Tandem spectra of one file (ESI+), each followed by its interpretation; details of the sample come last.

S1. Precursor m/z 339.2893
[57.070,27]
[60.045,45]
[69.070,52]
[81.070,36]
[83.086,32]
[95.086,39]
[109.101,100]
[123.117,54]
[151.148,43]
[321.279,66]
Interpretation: Ion formula C21H39O3+; adduct and structure open. RT 5.9 min.
Fragment ions: 321.279 C21H37O2+ (loss of H2O); 151.148 C11H19+ (loss of C10H20O3); 123.117 C9H15+; 109.101 C8H13+; 95.086 C7H11+; 83.086 C6H11+; 81.070 C6H9+; 69.070 C5H9+; 57.070 C4H9+

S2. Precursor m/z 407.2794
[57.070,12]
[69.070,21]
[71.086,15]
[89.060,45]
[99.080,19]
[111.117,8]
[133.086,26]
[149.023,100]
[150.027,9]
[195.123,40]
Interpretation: Ion formula C24H39O5+; adduct and structure open. RT 6.1 min.
Fragment ions: 195.123 C8H19O5+; 149.023 C8H5O3+; 111.117 C8H15+; 99.080 C6H11O+; 71.086 C5H11+; 69.070 C5H9+; 57.070 C4H9+

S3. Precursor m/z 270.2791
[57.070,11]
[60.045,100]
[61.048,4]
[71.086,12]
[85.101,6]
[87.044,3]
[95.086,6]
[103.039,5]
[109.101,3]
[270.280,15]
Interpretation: C17H36NO+; most likely C17H35NO as [M+H]+. No structure assigned. RT 6.0 min.
Fragment ions: 270.280 C17H36NO+ (precursor); 95.086 C7H11+ (loss of C10H25NO); 85.101 C6H13+ (loss of C11H23NO); 71.086 C5H11+ (loss of C12H25NO); 60.045 C2H6NO+; 57.070 C4H9+
Candidates for C17H35NO [M+H]+, with the chance of each: 0.08 N-pentadecylacetamide, CCCCCCCCCCCCCCCNC(C)=O; 0.04 Capsi-amide, CC(=O)NCCCCCCCCCCCCC(C)C; 0.88 other

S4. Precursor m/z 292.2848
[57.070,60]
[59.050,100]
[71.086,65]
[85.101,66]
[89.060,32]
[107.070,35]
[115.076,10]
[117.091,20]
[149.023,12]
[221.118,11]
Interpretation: Ion formula C16H38NO3+; adduct and structure open. RT 6.0 min.
Fragment ions: 117.091 C6H13O2+ (loss of C10H25NO); 115.076 C6H11O2+ (loss of C10H27NO); 107.070 C4H11O3+ (loss of C12H27N); 85.101 C6H13+; 71.086 C5H11+; 59.050 C3H7O+; 57.070 C4H9+

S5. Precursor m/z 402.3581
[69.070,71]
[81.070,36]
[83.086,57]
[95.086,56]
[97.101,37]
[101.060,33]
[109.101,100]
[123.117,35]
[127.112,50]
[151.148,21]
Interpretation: C23H48NO4+; most likely C23H44O4 as [M+NH4]+. No structure assigned. RT 6.2 min.
Fragment ions: 151.148 C11H19+; 127.112 C8H15O+; 123.117 C9H15+; 109.101 C8H13+; 101.060 C5H9O2+; 97.101 C7H13+; 95.086 C7H11+; 83.086 C6H11+; 81.070 C6H9+; 69.070 C5H9+

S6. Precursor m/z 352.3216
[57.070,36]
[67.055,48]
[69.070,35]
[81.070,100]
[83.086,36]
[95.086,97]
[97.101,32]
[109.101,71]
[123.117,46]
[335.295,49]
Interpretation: Ion formula C22H42NO2+; adduct and structure open. Class: Fatty Acyls. RT 6.0 min.
Fragment ions: 335.295 C22H39O2+ (loss of NH3); 123.117 C9H15+; 109.101 C8H13+; 97.101 C7H13+; 95.086 C7H11+; 83.086 C6H11+; 81.070 C6H9+; 69.070 C5H9+; 67.055 C5H7+; 57.070 C4H9+

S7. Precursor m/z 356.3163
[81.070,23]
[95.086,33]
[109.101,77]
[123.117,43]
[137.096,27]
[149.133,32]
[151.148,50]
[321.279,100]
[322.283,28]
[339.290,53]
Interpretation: C21H42NO3+; most likely C21H38O3 as [M+NH4]+. No structure assigned. RT 5.9 min.
Fragment ions: 339.290 C21H39O3+ (loss of NH3); 321.279 C21H37O2+ (loss of H2O + NH3); 151.148 C11H19+; 149.133 C11H17+; 137.096 C9H13O+; 123.117 C9H15+; 109.101 C8H13+; 95.086 C7H11+; 81.070 C6H9+

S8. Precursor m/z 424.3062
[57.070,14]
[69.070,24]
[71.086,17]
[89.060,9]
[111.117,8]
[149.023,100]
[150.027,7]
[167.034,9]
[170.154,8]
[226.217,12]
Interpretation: C24H42NO5+; most likely C24H38O5 as [M+NH4]+. No structure assigned. Class: Benzene and substituted derivatives. RT 6.1 min.
Fragment ions: 226.217 C14H28NO+ (loss of C10H14O4); 170.154 C10H20NO+; 167.034 C8H7O4+; 149.023 C8H5O3+; 111.117 C8H15+; 71.086 C5H11+; 69.070 C5H9+; 57.070 C4H9+

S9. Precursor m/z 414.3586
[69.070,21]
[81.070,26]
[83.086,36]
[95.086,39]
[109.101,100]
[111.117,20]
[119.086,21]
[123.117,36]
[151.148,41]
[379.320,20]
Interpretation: Ion formula C24H48NO4+; adduct and structure open. RT 6.0 min.
Fragment ions: 379.320 C24H43O3+ (loss of H2O + NH3); 151.148 C11H19+; 123.117 C9H15+; 119.086 C9H11+; 111.117 C8H15+; 109.101 C8H13+; 95.086 C7H11+; 83.086 C6H11+; 81.070 C6H9+; 69.070 C5H9+

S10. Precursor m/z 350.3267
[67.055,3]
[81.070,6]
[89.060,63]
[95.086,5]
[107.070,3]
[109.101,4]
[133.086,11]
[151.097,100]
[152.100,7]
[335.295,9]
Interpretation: C19H44NO4+; most likely C19H40O4 as [M+NH4]+. No structure assigned. Class: Organooxygen compounds. RT 6.2 min.
Fragment ions: 151.097 C6H15O4+ (loss of C13H29N); 95.086 C7H11+; 81.070 C6H9+
Candidates for C19H40O4 [M+NH4]+, with the chance of each: 0.50 2-[2-(2-tridecoxyethoxy)ethoxy]ethanol, CCCCCCCCCCCCCOCCOCCOCCO; 0.09 2-[2-(2-tridecan-2-yloxyethoxy)ethoxy]ethanol, CCCCCCCCCCCC(C)OCCOCCOCCO; 0.41 other

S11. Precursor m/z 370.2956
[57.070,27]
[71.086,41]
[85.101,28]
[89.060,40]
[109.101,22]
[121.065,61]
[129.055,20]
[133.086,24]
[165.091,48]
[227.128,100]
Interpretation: C21H40NO4+; most likely C21H36O4 as [M+NH4]+. No structure assigned. Class: Phenol ethers. RT 5.7 min.
Fragment ions: 227.128 C12H19O4+ (loss of C9H21N); 165.091 C10H13O2+; 129.055 C6H9O3+; 121.065 C8H9O+; 109.101 C8H13+; 85.101 C6H13+; 71.086 C5H11+; 57.070 C4H9+
Candidates for C21H36O4 [M+NH4]+, with the chance of each: 0.30 CCCCCCC(C)(C)c1ccc(OCCOCCOCCO)cc1; 0.70 other

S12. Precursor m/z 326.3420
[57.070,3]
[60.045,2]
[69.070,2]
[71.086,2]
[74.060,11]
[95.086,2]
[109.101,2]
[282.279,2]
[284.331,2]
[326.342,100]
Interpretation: C21H44NO+; most likely C21H43NO as [M+H]+. No structure assigned. RT 5.8 min.
Fragment ions: 326.342 C21H44NO+ (precursor); 284.331 C19H42N+ (loss of C2H2O); 282.279 C18H36NO+ (loss of C3H8); 109.101 C8H13+; 95.086 C7H11+; 74.060 C3H8NO+; 71.086 C5H11+; 69.070 C5H9+; 60.045 C2H6NO+; 57.070 C4H9+

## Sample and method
MS platform: Q Exactive
Study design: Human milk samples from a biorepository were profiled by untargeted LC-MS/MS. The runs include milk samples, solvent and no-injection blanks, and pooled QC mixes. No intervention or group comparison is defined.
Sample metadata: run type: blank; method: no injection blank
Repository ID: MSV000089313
